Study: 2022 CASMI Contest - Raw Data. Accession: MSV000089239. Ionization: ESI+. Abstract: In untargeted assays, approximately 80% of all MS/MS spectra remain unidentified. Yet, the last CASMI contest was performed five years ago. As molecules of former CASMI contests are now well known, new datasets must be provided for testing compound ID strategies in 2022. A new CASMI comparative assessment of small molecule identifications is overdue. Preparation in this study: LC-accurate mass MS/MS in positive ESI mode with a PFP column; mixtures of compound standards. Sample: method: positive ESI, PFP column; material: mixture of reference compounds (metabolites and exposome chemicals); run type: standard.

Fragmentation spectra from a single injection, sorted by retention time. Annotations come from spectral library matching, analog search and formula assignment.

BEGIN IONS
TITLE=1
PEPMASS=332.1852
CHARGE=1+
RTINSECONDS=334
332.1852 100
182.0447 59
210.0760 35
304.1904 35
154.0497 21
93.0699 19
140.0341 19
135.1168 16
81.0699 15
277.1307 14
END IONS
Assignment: The ion is C19H26NO4+. Confidence 1.00.
Peak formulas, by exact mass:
  81.0699 C6H9+
  93.0699 C7H9+
  135.1168 C10H15+ loss of C9H11NO4
  140.0341 C6H6NO3+ loss of C13H20O
  154.0497 C7H8NO3+ loss of C12H18O
  182.0447 C8H8NO4+ loss of C11H18
  210.0760 C10H12NO4+ loss of C9H14
  277.1307 C15H19NO4+•
  304.1904 C18H26NO3+ loss of CO
  332.1852 precursor

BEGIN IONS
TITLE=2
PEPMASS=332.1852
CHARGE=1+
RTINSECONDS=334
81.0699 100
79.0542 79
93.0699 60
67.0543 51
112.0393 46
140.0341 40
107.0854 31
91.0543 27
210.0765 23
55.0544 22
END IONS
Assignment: The ion is C19H26NO4+. Confidence 1.00.
Peak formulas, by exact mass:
  55.0544 C4H7+
  67.0543 C5H7+
  79.0542 C6H7+
  81.0699 C6H9+
  91.0543 C7H7+
  93.0699 C7H9+
  107.0854 C8H11+
  112.0393 C5H6NO2+
  140.0341 C6H6NO3+ loss of C13H20O
  210.0765 C10H12NO4+ loss of C9H14

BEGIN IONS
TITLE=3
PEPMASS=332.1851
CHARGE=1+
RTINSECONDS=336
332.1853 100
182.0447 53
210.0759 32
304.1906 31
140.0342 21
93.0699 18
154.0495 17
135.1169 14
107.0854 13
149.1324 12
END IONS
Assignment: The ion is C19H26NO4+. Confidence 1.00.
Peak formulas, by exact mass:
  93.0699 C7H9+
  107.0854 C8H11+
  135.1169 C10H15+ loss of C9H11NO4
  140.0342 C6H6NO3+ loss of C13H20O
  149.1324 C11H17+ loss of C8H9NO4
  154.0495 C7H8NO3+ loss of C12H18O
  182.0447 C8H8NO4+ loss of C11H18
  210.0759 C10H12NO4+ loss of C9H14
  304.1906 C18H26NO3+ loss of CO
  332.1853 precursor

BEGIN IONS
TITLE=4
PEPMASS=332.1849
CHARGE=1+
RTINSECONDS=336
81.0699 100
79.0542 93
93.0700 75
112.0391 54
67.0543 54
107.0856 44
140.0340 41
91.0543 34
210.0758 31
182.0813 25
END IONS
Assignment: The ion is C19H26NO4+. Confidence 1.00.
Peak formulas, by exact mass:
  67.0543 C5H7+
  79.0542 C6H7+
  81.0699 C6H9+
  91.0543 C7H7+
  93.0700 C7H9+
  107.0856 C8H11+
  112.0391 C5H6NO2+
  140.0340 C6H6NO3+ loss of C13H20O
  182.0813 C9H12NO3+ loss of C10H14O
  210.0758 C10H12NO4+ loss of C9H14

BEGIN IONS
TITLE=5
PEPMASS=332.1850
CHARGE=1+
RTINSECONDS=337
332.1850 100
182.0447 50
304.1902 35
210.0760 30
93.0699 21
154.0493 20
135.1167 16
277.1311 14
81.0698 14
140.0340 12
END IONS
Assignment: The ion is C19H26NO4+. Confidence 1.00.
Peak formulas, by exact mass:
  81.0698 C6H9+
  93.0699 C7H9+
  135.1167 C10H15+ loss of C9H11NO4
  140.0340 C6H6NO3+ loss of C13H20O
  154.0493 C7H8NO3+ loss of C12H18O
  182.0447 C8H8NO4+ loss of C11H18
  210.0760 C10H12NO4+ loss of C9H14
  277.1311 C15H19NO4+•
  304.1902 C18H26NO3+ loss of CO
  332.1850 precursor

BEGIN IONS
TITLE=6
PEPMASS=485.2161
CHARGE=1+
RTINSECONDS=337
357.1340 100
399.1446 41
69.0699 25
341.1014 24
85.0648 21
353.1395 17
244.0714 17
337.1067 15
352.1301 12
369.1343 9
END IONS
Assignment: Likely formula C28H28N4O4 ([M+H]+, ion C28H29N4O4+). Likely class: Indoles and derivatives. Confidence 0.93.
Peak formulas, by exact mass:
  69.0699 C5H9+
  85.0648 C5H9O+
  244.0714 C12H10N3O3+
  353.1395 C22H17N4O+ loss of C6H12O3
  357.1340 C21H17N4O2+ loss of C7H12O2
  369.1343 C22H17N4O2+ loss of C6H12O2
  399.1446 C23H19N4O3+ loss of C5H10O
Structure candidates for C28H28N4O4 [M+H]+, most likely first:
  5-N-Acetyl-15b-hydroxyardeemin, C=CC(C)(C)C12CC3(O)c4nc5ccccc5c(=O)n4C(C)C(=O)N3C1N(C(C)=O)c1ccccc12 (0.49)
  5-N-acetyl-16alpha-hydroxyardeemin, C=CC(C)(C)C12c3ccccc3N(C(C)=O)C1N1C(=O)C(C)n3c(nc4ccccc4c3=O)C1C2O (0.14)
  other (0.37)

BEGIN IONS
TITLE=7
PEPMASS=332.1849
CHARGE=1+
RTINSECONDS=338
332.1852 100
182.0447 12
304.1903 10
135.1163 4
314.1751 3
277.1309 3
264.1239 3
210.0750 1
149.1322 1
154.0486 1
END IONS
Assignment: The ion is C19H26NO4+. Confidence 1.00.
Peak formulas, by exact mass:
  135.1163 C10H15+ loss of C9H11NO4
  149.1322 C11H17+ loss of C8H9NO4
  182.0447 C8H8NO4+ loss of C11H18
  210.0750 C10H12NO4+ loss of C9H14
  277.1309 C15H19NO4+•
  304.1903 C18H26NO3+ loss of CO
  314.1751 C19H24NO3+ loss of H2O
  332.1852 precursor

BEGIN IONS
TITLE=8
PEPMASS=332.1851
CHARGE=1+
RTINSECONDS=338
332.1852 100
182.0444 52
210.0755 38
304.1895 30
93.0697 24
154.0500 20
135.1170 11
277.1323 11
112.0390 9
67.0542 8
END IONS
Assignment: The ion is C19H26NO4+. Confidence 1.00.
Peak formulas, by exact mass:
  67.0542 C5H7+
  93.0697 C7H9+
  112.0390 C5H6NO2+
  135.1170 C10H15+ loss of C9H11NO4
  154.0500 C7H8NO3+ loss of C12H18O
  182.0444 C8H8NO4+ loss of C11H18
  210.0755 C10H12NO4+ loss of C9H14
  332.1852 precursor

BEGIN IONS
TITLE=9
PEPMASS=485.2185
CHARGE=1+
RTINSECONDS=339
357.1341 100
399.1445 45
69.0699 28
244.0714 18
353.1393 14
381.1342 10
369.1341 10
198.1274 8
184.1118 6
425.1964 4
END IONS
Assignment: Likely formula C28H28N4O4 ([M+H]+, ion C28H29N4O4+). Likely class: Indoles and derivatives. Confidence 0.97.
Peak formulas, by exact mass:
  69.0699 C5H9+
  184.1118 C13H14N+
  198.1274 C14H16N+
  244.0714 C12H10N3O3+
  353.1393 C22H17N4O+ loss of C6H12O3
  357.1341 C21H17N4O2+ loss of C7H12O2
  369.1341 C22H17N4O2+ loss of C6H12O2
  381.1342 C23H17N4O2+ loss of C5H12O2
  399.1445 C23H19N4O3+ loss of C5H10O
  425.1964 C26H25N4O2+ loss of C2H4O2
Structure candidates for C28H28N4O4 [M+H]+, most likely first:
  5-N-Acetyl-15b-hydroxyardeemin, C=CC(C)(C)C12CC3(O)c4nc5ccccc5c(=O)n4C(C)C(=O)N3C1N(C(C)=O)c1ccccc12 (0.49)
  5-N-acetyl-16alpha-hydroxyardeemin, C=CC(C)(C)C12c3ccccc3N(C(C)=O)C1N1C(=O)C(C)n3c(nc4ccccc4c3=O)C1C2O (0.14)
  other (0.37)

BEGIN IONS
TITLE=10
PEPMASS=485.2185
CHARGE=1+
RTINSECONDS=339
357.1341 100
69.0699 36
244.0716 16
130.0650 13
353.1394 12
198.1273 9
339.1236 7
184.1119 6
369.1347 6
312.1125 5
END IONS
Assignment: Likely formula C28H28N4O4 ([M+H]+, ion C28H29N4O4+). Likely class: Indoles and derivatives. Confidence 0.96.
Peak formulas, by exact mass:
  69.0699 C5H9+
  130.0650 C9H8N+
  184.1119 C13H14N+
  198.1273 C14H16N+
  244.0716 C12H10N3O3+
  312.1125 C20H14N3O+ loss of C8H15NO3
  339.1236 C21H15N4O+ loss of C7H14O3
  353.1394 C22H17N4O+ loss of C6H12O3
  357.1341 C21H17N4O2+ loss of C7H12O2
  369.1347 C22H17N4O2+ loss of C6H12O2
Structure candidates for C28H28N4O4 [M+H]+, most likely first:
  5-N-Acetyl-15b-hydroxyardeemin, C=CC(C)(C)C12CC3(O)c4nc5ccccc5c(=O)n4C(C)C(=O)N3C1N(C(C)=O)c1ccccc12 (0.49)
  5-N-acetyl-16alpha-hydroxyardeemin, C=CC(C)(C)C12c3ccccc3N(C(C)=O)C1N1C(=O)C(C)n3c(nc4ccccc4c3=O)C1C2O (0.14)
  other (0.37)

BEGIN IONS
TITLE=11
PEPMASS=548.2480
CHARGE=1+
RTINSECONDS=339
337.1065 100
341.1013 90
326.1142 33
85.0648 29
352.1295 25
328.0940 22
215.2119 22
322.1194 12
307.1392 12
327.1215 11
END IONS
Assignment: [M+NH4]+ of C28H34O10. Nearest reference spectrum Gomisin D, COc1cc2c(c(OC)c1OC)-c1c3cc4c(c1OCC(C)C(C)(O)C(=O)OC2C(C)(O)C(C)C3)OCO4; the fit is partial, so an isomer is as likely. (Phenylpropanoids and polyketides / Tannins).
Peak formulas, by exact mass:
  85.0648 C5H9O+
  322.1194 C20H18O4+•
  326.1142 C19H18O5+•
  328.0940 C18H16O6+•
  341.1013 C19H17O6+
  352.1295 C21H20O5+•

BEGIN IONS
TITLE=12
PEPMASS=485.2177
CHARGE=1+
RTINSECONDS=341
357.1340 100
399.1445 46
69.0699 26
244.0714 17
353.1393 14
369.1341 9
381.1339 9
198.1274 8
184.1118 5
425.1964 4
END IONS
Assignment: Likely formula C28H28N4O4 ([M+H]+, ion C28H29N4O4+). Likely class: Indoles and derivatives. Confidence 0.97.
Peak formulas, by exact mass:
  69.0699 C5H9+
  184.1118 C13H14N+
  198.1274 C14H16N+
  244.0714 C12H10N3O3+
  353.1393 C22H17N4O+ loss of C6H12O3
  357.1340 C21H17N4O2+ loss of C7H12O2
  369.1341 C22H17N4O2+ loss of C6H12O2
  381.1339 C23H17N4O2+ loss of C5H12O2
  399.1445 C23H19N4O3+ loss of C5H10O
  425.1964 C26H25N4O2+ loss of C2H4O2
Structure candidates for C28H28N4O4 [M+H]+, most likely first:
  5-N-Acetyl-15b-hydroxyardeemin, C=CC(C)(C)C12CC3(O)c4nc5ccccc5c(=O)n4C(C)C(=O)N3C1N(C(C)=O)c1ccccc12 (0.49)
  5-N-acetyl-16alpha-hydroxyardeemin, C=CC(C)(C)C12c3ccccc3N(C(C)=O)C1N1C(=O)C(C)n3c(nc4ccccc4c3=O)C1C2O (0.14)
  other (0.37)

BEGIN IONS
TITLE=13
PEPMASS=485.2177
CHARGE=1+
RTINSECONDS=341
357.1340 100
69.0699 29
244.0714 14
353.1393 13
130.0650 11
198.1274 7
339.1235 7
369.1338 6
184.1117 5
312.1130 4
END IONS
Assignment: Likely formula C28H28N4O4 ([M+H]+, ion C28H29N4O4+). Likely class: Indoles and derivatives. Confidence 0.96.
Peak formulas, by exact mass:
  69.0699 C5H9+
  130.0650 C9H8N+
  184.1117 C13H14N+
  198.1274 C14H16N+
  244.0714 C12H10N3O3+
  312.1130 C20H14N3O+ loss of C8H15NO3
  339.1235 C21H15N4O+ loss of C7H14O3
  353.1393 C22H17N4O+ loss of C6H12O3
  357.1340 C21H17N4O2+ loss of C7H12O2
  369.1338 C22H17N4O2+ loss of C6H12O2
Structure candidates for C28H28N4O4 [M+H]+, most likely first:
  5-N-Acetyl-15b-hydroxyardeemin, C=CC(C)(C)C12CC3(O)c4nc5ccccc5c(=O)n4C(C)C(=O)N3C1N(C(C)=O)c1ccccc12 (0.49)
  5-N-acetyl-16alpha-hydroxyardeemin, C=CC(C)(C)C12c3ccccc3N(C(C)=O)C1N1C(=O)C(C)n3c(nc4ccccc4c3=O)C1C2O (0.14)
  other (0.37)

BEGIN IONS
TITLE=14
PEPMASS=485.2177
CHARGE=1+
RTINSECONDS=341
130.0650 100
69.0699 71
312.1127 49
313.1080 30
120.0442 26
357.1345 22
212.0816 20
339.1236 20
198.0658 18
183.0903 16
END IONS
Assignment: Likely formula C28H28N4O4 ([M+H]+, ion C28H29N4O4+). Likely class: Indoles and derivatives. Confidence 0.99.
Peak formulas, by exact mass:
  69.0699 C5H9+
  120.0442 C7H6NO+
  130.0650 C9H8N+
  198.0658 C11H8N3O+
  212.0816 C12H10N3O+
  312.1127 C20H14N3O+ loss of C8H15NO3
  313.1080 C19H13N4O+ loss of C9H16O3
  339.1236 C21H15N4O+ loss of C7H14O3
  357.1345 C21H17N4O2+ loss of C7H12O2
Structure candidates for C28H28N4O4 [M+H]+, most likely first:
  5-N-Acetyl-15b-hydroxyardeemin, C=CC(C)(C)C12CC3(O)c4nc5ccccc5c(=O)n4C(C)C(=O)N3C1N(C(C)=O)c1ccccc12 (0.18)
  5-N-acetyl-16alpha-hydroxyardeemin, C=CC(C)(C)C12c3ccccc3N(C(C)=O)C1N1C(=O)C(C)n3c(nc4ccccc4c3=O)C1C2O (0.04)
  other (0.78)

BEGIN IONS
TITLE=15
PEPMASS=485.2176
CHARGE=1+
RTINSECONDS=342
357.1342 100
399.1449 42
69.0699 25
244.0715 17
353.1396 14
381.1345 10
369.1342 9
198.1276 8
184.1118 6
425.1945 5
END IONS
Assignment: Likely formula C28H28N4O4 ([M+H]+, ion C28H29N4O4+). Likely class: Indoles and derivatives. Confidence 0.97.
Peak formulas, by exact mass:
  69.0699 C5H9+
  184.1118 C13H14N+
  198.1276 C14H16N+
  244.0715 C12H10N3O3+
  353.1396 C22H17N4O+ loss of C6H12O3
  357.1342 C21H17N4O2+ loss of C7H12O2
  369.1342 C22H17N4O2+ loss of C6H12O2
  381.1345 C23H17N4O2+ loss of C5H12O2
  399.1449 C23H19N4O3+ loss of C5H10O
Structure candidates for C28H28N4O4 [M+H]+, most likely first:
  5-N-Acetyl-15b-hydroxyardeemin, C=CC(C)(C)C12CC3(O)c4nc5ccccc5c(=O)n4C(C)C(=O)N3C1N(C(C)=O)c1ccccc12 (0.49)
  5-N-acetyl-16alpha-hydroxyardeemin, C=CC(C)(C)C12c3ccccc3N(C(C)=O)C1N1C(=O)C(C)n3c(nc4ccccc4c3=O)C1C2O (0.14)
  other (0.37)

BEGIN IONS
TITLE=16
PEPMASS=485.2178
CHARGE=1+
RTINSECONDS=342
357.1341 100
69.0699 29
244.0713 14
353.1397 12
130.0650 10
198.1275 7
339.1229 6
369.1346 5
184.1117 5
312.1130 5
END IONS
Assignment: Likely formula C28H28N4O4 ([M+H]+, ion C28H29N4O4+). Likely class: Indoles and derivatives. Confidence 0.96.
Peak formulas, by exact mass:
  69.0699 C5H9+
  130.0650 C9H8N+
  184.1117 C13H14N+
  198.1275 C14H16N+
  244.0713 C12H10N3O3+
  312.1130 C20H14N3O+ loss of C8H15NO3
  339.1229 C21H15N4O+ loss of C7H14O3
  353.1397 C22H17N4O+ loss of C6H12O3
  357.1341 C21H17N4O2+ loss of C7H12O2
  369.1346 C22H17N4O2+ loss of C6H12O2
Structure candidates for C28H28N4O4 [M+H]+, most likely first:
  5-N-Acetyl-15b-hydroxyardeemin, C=CC(C)(C)C12CC3(O)c4nc5ccccc5c(=O)n4C(C)C(=O)N3C1N(C(C)=O)c1ccccc12 (0.49)
  5-N-acetyl-16alpha-hydroxyardeemin, C=CC(C)(C)C12c3ccccc3N(C(C)=O)C1N1C(=O)C(C)n3c(nc4ccccc4c3=O)C1C2O (0.14)
  other (0.37)

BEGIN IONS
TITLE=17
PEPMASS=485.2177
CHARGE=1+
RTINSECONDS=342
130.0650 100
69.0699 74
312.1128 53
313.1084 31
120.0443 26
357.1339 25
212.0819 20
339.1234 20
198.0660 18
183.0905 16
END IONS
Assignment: Likely formula C28H28N4O4 ([M+H]+, ion C28H29N4O4+). Likely class: Indoles and derivatives. Confidence 0.99.
Peak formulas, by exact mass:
  69.0699 C5H9+
  120.0443 C7H6NO+
  130.0650 C9H8N+
  198.0660 C11H8N3O+
  212.0819 C12H10N3O+
  312.1128 C20H14N3O+ loss of C8H15NO3
  313.1084 C19H13N4O+ loss of C9H16O3
  339.1234 C21H15N4O+ loss of C7H14O3
  357.1339 C21H17N4O2+ loss of C7H12O2
Structure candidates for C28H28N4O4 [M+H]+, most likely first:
  5-N-Acetyl-15b-hydroxyardeemin, C=CC(C)(C)C12CC3(O)c4nc5ccccc5c(=O)n4C(C)C(=O)N3C1N(C(C)=O)c1ccccc12 (0.18)
  5-N-acetyl-16alpha-hydroxyardeemin, C=CC(C)(C)C12c3ccccc3N(C(C)=O)C1N1C(=O)C(C)n3c(nc4ccccc4c3=O)C1C2O (0.04)
  other (0.78)

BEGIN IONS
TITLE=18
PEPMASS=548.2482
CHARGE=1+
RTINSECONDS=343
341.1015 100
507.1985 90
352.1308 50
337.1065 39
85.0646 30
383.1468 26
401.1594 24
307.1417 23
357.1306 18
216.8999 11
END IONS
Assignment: The ion is C28H38NO10+. Likely class: Tannins. Confidence 1.00.
Peak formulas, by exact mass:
  85.0646 C5H9O+
  307.1417 C16H21NO5+•
  341.1015 C19H17O6+
  352.1308 C21H20O5+•
  401.1594 C22H25O7+ loss of C6H13NO3

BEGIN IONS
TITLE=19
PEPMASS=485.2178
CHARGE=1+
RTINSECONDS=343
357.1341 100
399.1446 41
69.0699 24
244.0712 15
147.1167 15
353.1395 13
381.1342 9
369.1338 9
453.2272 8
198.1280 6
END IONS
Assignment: Likely formula C28H28N4O4 ([M+H]+, ion C28H29N4O4+). Likely class: Indoles and derivatives. Confidence 0.96.
Peak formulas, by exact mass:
  69.0699 C5H9+
  147.1167 C11H15+
  198.1280 C14H16N+
  244.0712 C12H10N3O3+
  353.1395 C22H17N4O+ loss of C6H12O3
  357.1341 C21H17N4O2+ loss of C7H12O2
  369.1338 C22H17N4O2+ loss of C6H12O2
  381.1342 C23H17N4O2+ loss of C5H12O2
  399.1446 C23H19N4O3+ loss of C5H10O
Structure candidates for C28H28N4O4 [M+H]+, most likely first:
  5-N-Acetyl-15b-hydroxyardeemin, C=CC(C)(C)C12CC3(O)c4nc5ccccc5c(=O)n4C(C)C(=O)N3C1N(C(C)=O)c1ccccc12 (0.49)
  5-N-acetyl-16alpha-hydroxyardeemin, C=CC(C)(C)C12c3ccccc3N(C(C)=O)C1N1C(=O)C(C)n3c(nc4ccccc4c3=O)C1C2O (0.14)
  other (0.37)

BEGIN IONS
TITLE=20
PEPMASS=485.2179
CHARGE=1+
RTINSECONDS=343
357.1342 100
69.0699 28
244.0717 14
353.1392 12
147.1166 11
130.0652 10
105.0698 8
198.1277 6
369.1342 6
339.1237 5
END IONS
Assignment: Likely formula C28H28N4O4 ([M+H]+, ion C28H29N4O4+). Likely class: Indoles and derivatives. Confidence 0.94.
Peak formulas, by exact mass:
  69.0699 C5H9+
  105.0698 C8H9+
  130.0652 C9H8N+
  147.1166 C11H15+
  198.1277 C14H16N+
  244.0717 C12H10N3O3+
  339.1237 C21H15N4O+ loss of C7H14O3
  353.1392 C22H17N4O+ loss of C6H12O3
  357.1342 C21H17N4O2+ loss of C7H12O2
  369.1342 C22H17N4O2+ loss of C6H12O2
Structure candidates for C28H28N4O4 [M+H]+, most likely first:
  5-N-Acetyl-15b-hydroxyardeemin, C=CC(C)(C)C12CC3(O)c4nc5ccccc5c(=O)n4C(C)C(=O)N3C1N(C(C)=O)c1ccccc12 (0.49)
  5-N-acetyl-16alpha-hydroxyardeemin, C=CC(C)(C)C12c3ccccc3N(C(C)=O)C1N1C(=O)C(C)n3c(nc4ccccc4c3=O)C1C2O (0.14)
  other (0.37)
